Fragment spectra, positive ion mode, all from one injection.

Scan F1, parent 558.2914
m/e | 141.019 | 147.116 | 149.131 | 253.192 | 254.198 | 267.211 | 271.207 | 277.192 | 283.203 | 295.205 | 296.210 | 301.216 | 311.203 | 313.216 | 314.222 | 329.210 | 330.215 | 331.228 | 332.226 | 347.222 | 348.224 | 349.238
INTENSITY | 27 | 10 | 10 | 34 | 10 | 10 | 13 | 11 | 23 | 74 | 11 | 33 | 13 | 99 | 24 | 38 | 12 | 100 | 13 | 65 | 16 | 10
label | C6H5O4+ | C11H15+ | - | - | - | - | - | - | - | C21H27O+ | - | C20H29O2+ | - | C21H29O2+ | - | C21H29O3+ | - | C24H29N+• | - | C21H31O4+ | - | C21H33O4+
Annotation?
Ion formula C27H44NO11+; adduct and structure open. Likely class: Steroids and steroid derivatives. It comes off at 239 s.

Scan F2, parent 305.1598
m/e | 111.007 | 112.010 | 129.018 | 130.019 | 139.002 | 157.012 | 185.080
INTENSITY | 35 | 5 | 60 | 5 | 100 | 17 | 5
label | C5H3O3+ | - | C5H5O4+ | - | - | C6H5O5+ | C9H13O4+
Which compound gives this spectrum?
C14H25O7+; most likely C14H24O7 as [M+H]+. No structure assigned. Likely class: Carboxylic acids and derivatives. It comes off at 302 s.
Possible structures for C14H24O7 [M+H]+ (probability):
  CCCCOC(=O)CC(O)(CC(=O)OCC)C(=O)OCC: 0.06
  5-butoxy-3-butoxycarbonyl-3-hydroxy-5-oxopentanoic acid, CCCCOC(=O)CC(O)(CC(=O)O)C(=O)OCCCC: 0.05
  1,3-Dibutyl citrate, CCCCOC(=O)CC(O)(CC(=O)OCCCC)C(=O)O: 0.05
  something else: 0.84

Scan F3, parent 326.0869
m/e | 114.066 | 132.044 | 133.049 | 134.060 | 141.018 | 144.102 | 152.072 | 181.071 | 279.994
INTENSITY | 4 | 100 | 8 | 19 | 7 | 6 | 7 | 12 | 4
label | - | C8H6NO+ | - | C8H8NO+ | C6H5O4+ | - | - | - | -
What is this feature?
Ion formula C14H16NO8+; adduct and structure open. It comes off at 49 s.

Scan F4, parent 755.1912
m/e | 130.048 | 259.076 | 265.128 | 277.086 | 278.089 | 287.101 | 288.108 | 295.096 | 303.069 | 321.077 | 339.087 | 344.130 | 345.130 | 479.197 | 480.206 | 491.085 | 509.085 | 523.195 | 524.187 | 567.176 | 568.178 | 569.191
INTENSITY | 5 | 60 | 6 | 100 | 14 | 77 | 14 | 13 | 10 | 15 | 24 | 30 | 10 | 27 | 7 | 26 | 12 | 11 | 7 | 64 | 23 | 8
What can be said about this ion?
Unknown. It comes off at 106 s.

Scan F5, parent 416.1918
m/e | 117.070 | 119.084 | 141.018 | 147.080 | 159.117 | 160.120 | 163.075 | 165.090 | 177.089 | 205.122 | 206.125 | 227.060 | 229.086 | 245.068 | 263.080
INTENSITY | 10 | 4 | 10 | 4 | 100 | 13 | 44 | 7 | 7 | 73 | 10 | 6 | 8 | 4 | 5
label | C9H9+ | C9H11+ | C6H5O4+ | C10H11O+ | C12H15+ | - | C10H11O2+ | C10H13O2+ | - | C13H17O2+ | - | - | - | - | -
What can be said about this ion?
C19H30NO9+; most likely C19H26O9 as [M+NH4]+. No structure assigned. It comes off at 208 s.

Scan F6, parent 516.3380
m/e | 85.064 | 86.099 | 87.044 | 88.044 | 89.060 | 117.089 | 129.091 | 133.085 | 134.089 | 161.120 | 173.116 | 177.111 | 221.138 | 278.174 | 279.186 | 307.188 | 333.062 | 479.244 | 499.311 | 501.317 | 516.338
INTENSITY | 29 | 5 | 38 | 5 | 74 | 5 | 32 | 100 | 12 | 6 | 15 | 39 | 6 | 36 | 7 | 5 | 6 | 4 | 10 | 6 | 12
label | C5H9O+ | - | C4H7O2+ | - | C4H9O2+ | - | C7H13O2+ | C6H13O3+ | - | - | C9H17O3+ | C8H17O4+ | C10H21O5+ | C16H24NO3+ | - | - | - | - | C23H47O11+ loss of NH3 | - | C23H50NO11+ precursor
Annotation?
Ion formula C23H50NO11+; adduct and structure open. Likely class: Organooxygen compounds. It comes off at 229 s.

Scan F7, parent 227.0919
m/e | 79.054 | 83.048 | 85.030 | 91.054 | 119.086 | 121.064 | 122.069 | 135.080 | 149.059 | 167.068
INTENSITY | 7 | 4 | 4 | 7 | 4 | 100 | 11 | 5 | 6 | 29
label | C6H7+ | C5H7O+ | - | C7H7+ | - | C8H9O+ | - | C9H11O+ loss of C2H4O4 | C9H9O2+ loss of C2H6O3 | -
What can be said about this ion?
C11H15O5+; most likely C11H14O5 as [M+H]+. No structure assigned. It comes off at 216 s.
Possible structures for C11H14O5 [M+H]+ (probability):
  3-(3-methylfuran-2,5-diyl)-dipropionic acid, Cc1cc(CCC(=O)O)oc1CCC(=O)O: 0.42
  3,4-dimethyl-5-carboxymethyl-2-furanpropanoic acid, Cc1c(CCC(=O)O)oc(CC(=O)O)c1C: 0.13
  something else: 0.45

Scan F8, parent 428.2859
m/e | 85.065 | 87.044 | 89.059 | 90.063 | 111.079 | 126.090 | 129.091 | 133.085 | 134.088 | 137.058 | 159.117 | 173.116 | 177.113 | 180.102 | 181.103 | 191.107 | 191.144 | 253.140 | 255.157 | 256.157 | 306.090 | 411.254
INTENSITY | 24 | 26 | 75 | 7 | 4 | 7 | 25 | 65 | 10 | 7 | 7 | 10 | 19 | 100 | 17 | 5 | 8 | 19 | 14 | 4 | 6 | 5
label | C5H9O+ | C4H7O2+ | C4H9O2+ | - | - | - | C7H13O2+ | C6H13O3+ | - | - | C12H15+ | C9H17O3+ | - | C10H14NO2+ | - | - | - | - | - | - | - | -
Best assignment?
Ion formula C19H42NO9+; adduct and structure open. Likely class: Organooxygen compounds. It comes off at 217 s.

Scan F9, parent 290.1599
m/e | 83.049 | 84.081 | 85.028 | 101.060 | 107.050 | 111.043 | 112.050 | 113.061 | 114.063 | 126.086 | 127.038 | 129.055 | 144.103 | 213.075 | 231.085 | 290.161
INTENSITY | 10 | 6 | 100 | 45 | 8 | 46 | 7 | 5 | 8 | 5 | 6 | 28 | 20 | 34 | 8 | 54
label | C5H7O+ | - | C4H5O2+ | C5H9O2+ | - | C6H7O2+ | - | - | - | - | - | C6H9O3+ | - | C10H13O5+ loss of C3H11NO | C10H15O6+ loss of C3H9N | C13H24NO6+ precursor
Best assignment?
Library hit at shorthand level: CAR 6:1;O2 | C13H23NO6 | [M+H]+. (acylcarnitine). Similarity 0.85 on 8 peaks. It comes off at 34 s.

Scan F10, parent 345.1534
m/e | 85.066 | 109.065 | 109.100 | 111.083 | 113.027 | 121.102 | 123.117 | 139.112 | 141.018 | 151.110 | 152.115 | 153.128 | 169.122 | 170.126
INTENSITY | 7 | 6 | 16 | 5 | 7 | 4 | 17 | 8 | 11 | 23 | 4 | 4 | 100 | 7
label | - | C7H9O+ | C8H13+ | - | - | C9H13+ | C9H15+ | C9H15O+ | C6H5O4+ | - | - | C10H17O+ | C10H17O2+ | -
What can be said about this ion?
C16H25O8+; most likely C16H24O8 as [M+H]+. No structure assigned. It comes off at 173 s.

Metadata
Organism or sample type: Homo sapiens
MS platform: maXis
Treatment: shipping simulation
Material: urine
Project: Urine Storage Study 5.16.22
MassIVE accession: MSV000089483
